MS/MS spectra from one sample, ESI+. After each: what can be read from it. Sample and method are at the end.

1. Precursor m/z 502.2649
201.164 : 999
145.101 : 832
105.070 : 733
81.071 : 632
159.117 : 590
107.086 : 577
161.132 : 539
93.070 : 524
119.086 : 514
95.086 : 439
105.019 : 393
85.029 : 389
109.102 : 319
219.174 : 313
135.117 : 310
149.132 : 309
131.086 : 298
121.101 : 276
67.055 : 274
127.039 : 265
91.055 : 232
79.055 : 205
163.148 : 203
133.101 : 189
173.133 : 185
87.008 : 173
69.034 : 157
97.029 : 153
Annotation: C24H40NO10+; most likely C24H36O10 as [M+NH4]+. No structure assigned. Energy setting: 27.5.
Annotated peaks: m/z 219.174 C15H23O+; m/z 201.164 C15H21+; m/z 173.133 C13H17+; m/z 163.148 C12H19+; m/z 161.132 C12H17+; m/z 159.117 C12H15+; m/z 149.132 C11H17+; m/z 145.101 C11H13+; m/z 135.117 C10H15+; m/z 133.101 C10H13+; m/z 131.086 C10H11+; m/z 127.039 C6H7O3+; m/z 121.101 C9H13+; m/z 119.086 C9H11+; m/z 109.102 C8H13+; m/z 107.086 C8H11+; m/z 105.070 C8H9+; m/z 105.019 C3H5O4+; m/z 97.029 C5H5O2+; m/z 95.086 C7H11+; m/z 93.070 C7H9+; m/z 91.055 C7H7+; m/z 87.008 C3H3O3+; m/z 85.029 C4H5O2+; m/z 81.071 C6H9+; m/z 79.055 C6H7+; m/z 69.034 C4H5O+; m/z 67.055 C5H7+

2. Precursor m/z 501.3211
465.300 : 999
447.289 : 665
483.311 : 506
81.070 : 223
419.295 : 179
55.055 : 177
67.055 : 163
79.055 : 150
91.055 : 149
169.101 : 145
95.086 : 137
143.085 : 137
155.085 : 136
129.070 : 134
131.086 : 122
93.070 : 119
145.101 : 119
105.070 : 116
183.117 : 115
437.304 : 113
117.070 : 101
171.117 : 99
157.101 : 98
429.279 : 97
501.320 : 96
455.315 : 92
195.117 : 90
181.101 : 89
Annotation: Ion formula C30H45O6+; adduct and structure open. Energy setting: 27.5.
Annotated peaks: m/z 501.320 C30H45O6+ precursor; m/z 483.311 C30H43O5+ (H2O lost); m/z 465.300 C30H41O4+ (2 H2O lost); m/z 455.315 C29H43O4+ (CH2O2 lost); m/z 447.289 C30H39O3+ (3 H2O lost); m/z 429.279 C30H37O2+ (H8O4 lost); m/z 419.295 C29H39O2+ (CH6O4 lost); m/z 195.117 C15H15+; m/z 183.117 C14H15+; m/z 181.101 C14H13+; m/z 171.117 C13H15+; m/z 169.101 C13H13+; m/z 157.101 C12H13+; m/z 155.085 C12H11+; m/z 145.101 C11H13+; m/z 143.085 C11H11+; m/z 131.086 C10H11+; m/z 129.070 C10H9+; m/z 117.070 C9H9+; m/z 105.070 C8H9+; m/z 95.086 C7H11+; m/z 93.070 C7H9+; m/z 91.055 C7H7+; m/z 81.070 C6H9+; m/z 79.055 C6H7+; m/z 67.055 C5H7+; m/z 55.055 C4H7+

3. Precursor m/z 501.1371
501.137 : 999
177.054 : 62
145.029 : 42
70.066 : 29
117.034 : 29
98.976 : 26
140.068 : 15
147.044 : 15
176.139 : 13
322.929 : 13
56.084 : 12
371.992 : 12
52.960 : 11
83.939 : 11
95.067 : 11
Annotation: No confident match or formula. Energy setting: 27.5.

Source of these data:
Study organism: Rostellularia procumbens
Instrument: Q Exactive
Dataset: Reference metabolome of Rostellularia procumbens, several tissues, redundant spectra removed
